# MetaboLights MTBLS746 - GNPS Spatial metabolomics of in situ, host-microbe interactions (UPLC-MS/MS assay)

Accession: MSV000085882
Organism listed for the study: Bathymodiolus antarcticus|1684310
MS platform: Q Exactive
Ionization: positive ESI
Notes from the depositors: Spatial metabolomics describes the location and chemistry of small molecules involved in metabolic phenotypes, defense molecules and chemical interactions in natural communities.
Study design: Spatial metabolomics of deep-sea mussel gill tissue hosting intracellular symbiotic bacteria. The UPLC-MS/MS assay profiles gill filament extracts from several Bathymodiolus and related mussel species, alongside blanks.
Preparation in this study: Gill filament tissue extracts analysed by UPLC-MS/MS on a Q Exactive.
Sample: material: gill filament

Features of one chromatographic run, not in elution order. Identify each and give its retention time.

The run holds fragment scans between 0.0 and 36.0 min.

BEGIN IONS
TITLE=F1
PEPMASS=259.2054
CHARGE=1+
259.2054 999 C18H27O+ (precursor)
241.1949 448 C18H25+ (loss of H2O)
175.1480 259 C13H19+ (loss of C5H8O)
161.1324 152 C12H17+ (loss of C6H10O)
105.0702 130 C8H9+
215.1792 127 C16H23+ (loss of C2H4O)
80.9484 121
131.0856 111 C10H11+
185.1324 108 C14H17+ (loss of C4H10O)
171.1167 102 C13H15+ (loss of C5H12O)
133.1012 99 C10H13+
82.9454 95
147.1167 93 C11H15+
57.0707 90 C4H9+
145.1011 90 C11H13+
117.0701 85 C9H9+
173.1324 84 C13H17+ (loss of C5H10O)
159.1169 82 C12H15+
END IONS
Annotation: Ion formula C18H27O+; adduct and structure open. Class: Fatty Acyls. RT = 13.4 min

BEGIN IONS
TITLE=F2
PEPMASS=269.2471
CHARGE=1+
83.0861 999 C6H11+
219.2106 986 C16H27+ (loss of CH6O2)
135.1168 944 C10H15+
97.1016 902 C7H13+
69.0705 789 C5H9+
121.1013 686 C9H13+
149.1324 653
81.0704 648 C6H9+
95.0860 638 C7H11+
57.0707 564 C4H9+
163.1480 465
237.2211 463 C16H29O+ (loss of CH4O)
109.1015 455 C8H13+
71.0861 440 C5H11+
123.1170 381 C9H15+
111.1171 359 C8H15+
107.0859 347 C8H11+
97.0652 331 C6H9O+
END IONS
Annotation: Ion formula C17H33O2+; adduct and structure open. RT = 13.8 min.
Chance of each structure for C17H34O3 [M+H-H2O]+: methyl 7-hydroxyhexadecanoate, CCCCCCCCCC(O)CCCCCC(=O)OC (0.07); methyl 10-hydroxyhexadecanoate, CCCCCCC(O)CCCCCCCCC(=O)OC (0.07); methyl 8-hydroxyhexadecanoate, CCCCCCCCC(O)CCCCCCC(=O)OC (0.06); methyl 6-hydroxyhexadecanoate, CCCCCCCCCCC(O)CCCCC(=O)OC (0.05); methyl 9-hydroxyhexadecanoate, CCCCCCCC(O)CCCCCCCC(=O)OC (0.03); not listed (0.72)

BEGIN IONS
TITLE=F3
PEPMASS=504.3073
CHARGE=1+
363.2888 999
95.0859 201 C7H11+
81.0704 187 C6H9+
67.0549 155 C5H7+
86.0969 146
93.0703 127 C7H9+
121.1013 101 C9H13+
109.1014 87 C8H13+
107.0858 80 C8H11+
83.0861 71 C6H11+
69.0706 69 C5H9+
135.1168 60 C10H15+
445.2711 48 C23H42O6P+ (loss of C2H5NO)
332.2941 47
79.0548 44 C6H7+
123.1169 43 C9H15+
163.0154 41 C5H8O4P+
57.0343 40 C3H5O+
END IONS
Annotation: [M+H]+ of LPE 20:3, C25H46NO7P (rule-based lipid annotation). RT = 13.9 min

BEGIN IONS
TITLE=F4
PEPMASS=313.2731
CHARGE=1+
313.2733 999 C19H37O3+ (precursor)
71.0861 820 C5H11+
57.0706 809 C4H9+
85.1017 544 C6H13+
95.0859 497 C7H11+
83.0860 294 C6H11+
81.0704 281 C6H9+
57.0343 265 C3H5O+
109.1015 252 C8H13+
97.1016 186 C7H13+
69.0705 184 C5H9+
257.2471 177 C16H33O2+ (loss of C3H4O)
123.1170 137 C9H15+
67.0549 127 C5H7+
89.0602 80
103.0757 75 C5H11O2+
111.1171 62 C8H15+
239.2366 58 C16H31O+ (loss of C3H6O2)
END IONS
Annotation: Lipid MG 16:0 (C19H38O4, [M+H-H2O]+); chains and positions are not fixed. RT = 13.3 min

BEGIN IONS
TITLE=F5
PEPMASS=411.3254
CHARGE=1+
411.3253 999 C28H43O2+ (precursor)
247.1691 593 C16H23O2+
301.2158 492
259.1690 491 C17H23O2+
215.1429 439 C15H19O+
229.1584 383 C16H21O+
327.2315 319
393.3148 311 C28H41O+ (loss of H2O)
109.1015 248 C8H13+
95.0859 218 C7H11+
299.2003 214 C20H27O2+
175.1117 211 C12H15O+
329.2473 204 C22H33O2+ (loss of C6H10)
315.2317 175 C21H31O2+ (loss of C7H12)
233.1534 170 C15H21O2+
121.0650 169 C8H9O+
285.2211 158 C20H29O+
241.1586 141 C17H21O+
END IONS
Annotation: Ion formula C28H43O2+; adduct and structure open. RT = 13.5 min

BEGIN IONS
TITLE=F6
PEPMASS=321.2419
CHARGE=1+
191.1430 999 C13H19O+
98.9846 825
165.1272 704 C11H17O+
95.0859 522 C7H11+
81.0704 490 C6H9+
107.0859 475 C8H11+
303.2316 463 C20H31O2+ (loss of H2O)
67.0549 424 C5H7+
93.0703 369 C7H9+
121.1013 334 C9H13+
119.0857 322 C9H11+
83.0862 315 C6H11+
85.1016 314 C6H13+
95.0496 302 C6H7O+
79.0548 283 C6H7+
69.0704 271 C5H9+
151.1116 262 C10H15O+
173.1327 258 C13H17+
END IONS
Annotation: Ion formula C20H33O3+; adduct and structure open. RT = 13.4 min

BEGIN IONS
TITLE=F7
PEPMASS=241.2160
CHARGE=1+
83.0861 999 C6H11+
69.0705 805 C5H9+
97.1016 700 C7H13+
111.1171 500 C8H15+
57.0707 332 C4H9+
125.1326 288 C9H17+
241.2160 246 C15H29O2+ (precursor)
71.0862 237 C5H11+
55.0550 183 C4H7+
85.1017 167 C6H13+
81.0704 135 C6H9+
95.0860 132 C7H11+
121.1013 125 C9H13+
135.1168 116
223.2054 115 C15H27O+ (loss of H2O)
205.1947 110 C15H25+ (loss of 2 H2O)
109.1015 107 C8H13+
107.0859 96 C8H11+
END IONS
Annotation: Ion formula C15H29O2+; adduct and structure open. RT = 12.9 min

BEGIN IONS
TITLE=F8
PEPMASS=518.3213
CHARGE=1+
104.1074 999 C5H14NO+
459.2479 828 C21H41NaO7P+ (loss of C3H9N)
184.0733 322
86.0970 287 C5H12N+
146.9817 205 C2H5NaO4P+
313.2732 170
478.3285 92
243.0501 80
252.0551 77
215.0366 59
END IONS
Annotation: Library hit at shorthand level: LPC 16:0 | C24H50NO7P | [M+Na]+. RT = 14.0 min

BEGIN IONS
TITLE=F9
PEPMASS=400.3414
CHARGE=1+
85.0289 999 C4H5O2+
400.3416 365 C23H46NO4+ (precursor)
60.0815 138 C3H10N+
341.2681 85
END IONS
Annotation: Ion formula C23H46NO4+; adduct and structure open. RT = 13.2 min

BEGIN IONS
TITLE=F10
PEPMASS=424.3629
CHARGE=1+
89.0602 999
133.0860 451
71.0862 237 C5H11+
57.0706 175 C4H9+
85.1017 134 C6H13+
80.9484 84
99.1172 67 C7H15+
177.1120 63
73.0653 58 C4H9O+
END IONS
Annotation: Laureth-5, CCCCCCCCCCCCOCCOCCOCCOCCOCCO or a close isomer (C22H46O6, [M+NH4]+). Class: Organooxygen compounds. RT = 13.4 min.
Chance of each structure for C22H46O6 [M+NH4]+: Laureth-5, CCCCCCCCCCCCOCCOCCOCCOCCOCCO (0.43); CCCCCC(C)CCCCCOCCOCCOCCOCCOCCO (0.07); CCCCCCCCC(C)CCOCCOCCOCCOCCOCCO (0.06); CCCCCCC(C)CCCCOCCOCCOCCOCCOCCO (0.03); not listed (0.41)

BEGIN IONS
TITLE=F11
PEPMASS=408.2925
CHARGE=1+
81.0704 999 C6H9+
136.0426 823 C4H10NO2S+
95.0860 596 C7H11+
109.1015 502 C8H13+
149.1324 460 C11H17+
66.8829 435
121.1013 418 C9H13+
107.0858 331 C8H11+
69.0705 264 C5H9+
135.1170 259 C10H15+
123.1169 230 C9H15+
89.0601 217
119.0163 197 C4H7O2S+
93.0703 166 C7H9+
71.0861 162 C5H11+
137.1324 148 C10H17+
83.0860 146 C6H11+
79.0547 144 C6H7+
END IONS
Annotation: Likely formula C24H41NO2S ([M+H]+, ion C24H42NO2S+). RT = 13.9 min.
Chance of each structure for C24H41NO2S [M+H]+: COC(=O)C(N)CSCC=C(C)CCC=C(C)CCC=C(C)CCC=C(C)C (0.37); COC(=O)C(CS)NCC=C(C)CCC=C(C)CCC=C(C)CCC=C(C)C (0.04); COC(=O)C(N)CSC(C=C(C)CCC=C(C)C)CC=C(C)CCC=C(C)C (0.03); not listed (0.56)

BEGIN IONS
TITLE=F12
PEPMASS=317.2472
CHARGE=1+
317.2470 999 C21H33O2+ (precursor)
91.0547 252 C7H7+
299.2365 209
95.0860 200 C7H11+
201.1274 192 C14H17O+
105.0702 172 C8H9+
183.1168 164
81.0704 161 C6H9+
117.0701 153 C9H9+
133.1012 141 C10H13+
169.1011 141 C13H13+
131.0856 140 C10H11+
271.2052 140
187.1116 137 C13H15O+
281.2263 136 C21H29+ (loss of 2 H2O)
80.9484 136
119.0857 135 C9H11+
145.1012 132 C11H13+
END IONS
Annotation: Ion formula C21H33O2+; adduct and structure open. RT = 13.5 min

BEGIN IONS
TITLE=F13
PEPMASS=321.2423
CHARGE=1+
95.0860 999 C7H11+
303.2314 231
109.1014 149 C8H13+
81.0704 149 C6H9+
257.2261 143
119.0858 139 C9H11+
207.2107 136
121.0650 116 C8H9O+
145.1011 110 C11H13+
191.1065 108 C12H15O2+
123.1170 107 C9H15+
219.1743 102
67.0550 95 C5H7+
83.0861 92 C6H11+
93.0703 88 C7H9+
69.0706 87 C5H9+
57.0707 78 C4H9+
107.0858 78 C8H11+
END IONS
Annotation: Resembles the [M+H-H2O]+ spectrum of FA 20:2;O (m/z 307.2632); the precursor differs by +O -H2. Ion formula C20H33O3+. The scaffold is a hypothesis. RT = 14.0 min

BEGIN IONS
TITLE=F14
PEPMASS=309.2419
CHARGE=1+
309.2418 999 C19H33O3+ (precursor)
95.0859 968 C7H11+
81.0704 839 C6H9+
109.1014 633 C8H13+
69.0706 493 C5H9+
67.0549 468 C5H7+
83.0860 349 C6H11+
59.0499 328 C3H7O+
123.1169 324 C9H15+
57.0343 315 C3H5O+
135.1168 274 C10H15+
97.1015 256 C7H13+
235.2054 247 C16H27O+ (loss of C3H6O2)
121.1013 238 C9H13+
217.1948 192 C16H25+ (loss of C3H8O3)
93.0703 189 C7H9+
55.0550 176 C4H7+
133.1012 174 C10H13+
END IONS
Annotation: Ion formula C19H33O3+; adduct and structure open. May be an in-source fragment. RT = 13.3 min

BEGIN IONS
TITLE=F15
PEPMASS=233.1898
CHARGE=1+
233.1898 999 C16H25O+ (precursor)
215.1793 637 C16H23+ (loss of H2O)
135.1168 268 C10H15+ (loss of C6H10O)
121.1013 236 C9H13+
93.0703 202 C7H9+
145.1010 182 C11H13+ (loss of C5H12O)
107.0858 182 C8H11+
159.1167 177 C12H15+ (loss of C4H10O)
149.1323 161 C11H17+ (loss of C5H8O)
133.1012 141 C10H13+
95.0860 130 C7H11+
81.0704 129 C6H9+
173.1324 121 C13H17+ (loss of C3H8O)
131.0855 107 C10H11+
109.1015 95 C8H13+
189.1638 89 C14H21+ (loss of C2H4O)
119.0857 87 C9H11+
187.1480 79 C14H19+ (loss of C2H6O)
END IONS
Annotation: Ion formula C16H25O+; adduct and structure open. RT = 12.9 min

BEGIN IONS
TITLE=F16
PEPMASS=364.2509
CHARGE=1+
126.0220 999 C2H8NO3S+
95.0859 111 C7H11+
57.0707 109 C4H9+
71.0862 107 C5H11+
85.1017 83 C6H13+
81.0704 69 C6H9+
67.0550 53 C5H7+
83.0861 52 C6H11+
109.1014 51 C8H13+
END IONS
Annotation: C18H37NO4S, seen as [M+H]+. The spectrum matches Tau-C16:0, CCCCCCCCCCCCCCCC(=O)NCCS(=O)(=O)O (MSI level 2). The spectrum does not place double bonds or branches. RT = 13.4 min

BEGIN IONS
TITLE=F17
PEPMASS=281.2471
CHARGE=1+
95.0859 999 C7H11+
217.1949 987 C16H25+ (loss of C2H8O2)
81.0704 768 C6H9+
109.1014 680 C8H13+
83.0860 635 C6H11+
97.1016 607 C7H13+
235.2054 577 C16H27O+ (loss of C2H6O)
69.0705 563 C5H9+
123.1170 410 C9H15+
135.1168 368 C10H15+
121.1013 356 C9H13+
67.0548 317 C5H7+
147.1167 297 C11H15+
133.1012 287 C10H13+
111.1171 284 C8H15+
161.1324 252
119.0857 251 C9H11+
57.0707 247 C4H9+
END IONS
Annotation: Ion formula C18H33O2+; adduct and structure open. RT = 13.1 min

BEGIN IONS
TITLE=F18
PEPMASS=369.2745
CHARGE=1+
266.2475 999 C17H32NO+
237.2211 302 C16H29O+
133.0607 283 C4H9N2O3+
76.0399 155 C2H6NO2+
294.2422 83
219.2104 62 C16H27+
121.1014 58 C9H13+
95.0860 51 C7H11+
81.0704 50 C6H9+
135.1168 49 C10H15+
327.0774 47
97.1016 46 C7H13+
END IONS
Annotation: Likely formula C20H36N2O4 ([M+H]+, ion C20H37N2O4+). RT = 13.0 min

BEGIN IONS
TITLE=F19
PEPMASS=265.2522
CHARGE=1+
265.2523 999 C18H33O+ (precursor)
95.0859 926 C7H11+
81.0704 766 C6H9+
247.2416 710 C18H31+ (loss of H2O)
69.0706 702 C5H9+
83.0861 683 C6H11+
97.1016 653 C7H13+
109.1014 625 C8H13+
135.1169 568 C10H15+
121.1013 467 C9H13+
57.0707 376 C4H9+
111.1170 351 C8H15+
123.1169 346 C9H15+
149.1324 335 C11H17+
67.0549 329 C5H7+
163.1481 280 C12H19+
107.0858 260 C8H11+
93.0703 224 C7H9+
END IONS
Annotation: Likely formula C18H34O2 ([M+H-H2O]+, ion C18H33O+). RT = 13.9 min

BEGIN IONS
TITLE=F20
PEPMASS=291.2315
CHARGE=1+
291.2317 999 C19H31O2+ (precursor)
133.1012 860 C10H13+
119.0857 780 C9H11+
93.0704 739 C7H9+
121.1014 734 C9H13+
147.1167 658 C11H15+
203.1065 650
161.0961 643 C11H13O+
175.1117 632 C12H15O+
107.0859 625 C8H11+
105.0702 580 C8H9+
81.0704 579 C6H9+
193.1223 577 C12H17O2+ (loss of C7H14)
57.0707 528 C4H9+
69.0705 479 C5H9+
95.0860 466 C7H11+
67.0549 409 C5H7+
109.1014 408 C8H13+
END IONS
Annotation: Ion formula C19H31O2+; adduct and structure open. RT = 13.2 min

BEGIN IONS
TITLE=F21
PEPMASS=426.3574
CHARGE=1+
85.0289 999 C4H5O2+
426.3572 275 C25H48NO4+ (precursor)
60.0815 151 C3H10N+
END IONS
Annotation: Ion formula C25H48NO4+; adduct and structure open. Class: Fatty Acyls. RT = 13.5 min

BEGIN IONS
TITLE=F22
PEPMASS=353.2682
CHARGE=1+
243.2105 999 C18H27+
261.2210 685 C18H29O+ (loss of C3H8O3)
95.0860 578 C7H11+
121.1014 508 C9H13+
81.0704 441 C6H9+
135.1168 356 C10H15+
109.1015 330 C8H13+
173.1325 299 C13H17+
67.0549 295 C5H7+
107.0859 273 C8H11+
145.1010 263 C11H13+
177.1637 230 C13H21+
131.0856 230 C10H11+
93.0703 224 C7H9+
149.1323 215 C11H17+
163.1479 206 C12H19+
161.1324 203 C12H17+
147.1168 188 C11H15+
END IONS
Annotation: Likely formula C21H36O4 ([M+H]+, ion C21H37O4+). RT = 14.1 min

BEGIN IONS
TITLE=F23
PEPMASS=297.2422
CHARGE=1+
141.0909 999 C8H13O2+
95.0859 881 C7H11+
99.0808 827 C6H11O+
283.0300 661
281.0500 561
81.0704 529 C6H9+
109.1014 506 C8H13+
71.0862 458 C5H11+
251.2002 364 C16H27O2+ (loss of C2H6O)
135.1167 334 C10H15+
153.1273 236 C10H17O+
121.1012 207 C9H13+
127.1118 206 C8H15O+
67.0549 197 C5H7+
69.0705 146 C5H9+
83.0861 133 C6H11+
107.0858 128 C8H11+
111.0806 126 C7H11O+
END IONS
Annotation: Ion formula C18H33O3+; adduct and structure open. RT = 13.6 min

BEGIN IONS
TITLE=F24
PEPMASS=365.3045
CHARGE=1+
95.0860 999 C7H11+
81.0704 776 C6H9+
69.0705 696 C5H9+
83.0861 565 C6H11+
129.0547 564
109.1015 556 C8H13+
67.0549 454 C5H7+
97.1016 434 C7H13+
121.1014 343 C9H13+
107.0859 333 C8H11+
97.0652 330 C6H9O+
365.3039 297 C23H41O3+ (precursor)
57.0343 286 C3H5O+
55.0550 250 C4H7+
93.0703 242 C7H9+
123.1170 234 C9H15+
135.1168 211 C10H15+
133.1012 207 C10H13+
END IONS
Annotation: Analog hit: MG 16:1 | [M+H-H2O]+ | delta +54.0470 | +C4H6. That gives C23H41O3+. Treat the relationship as a lead only. RT = 14.1 min
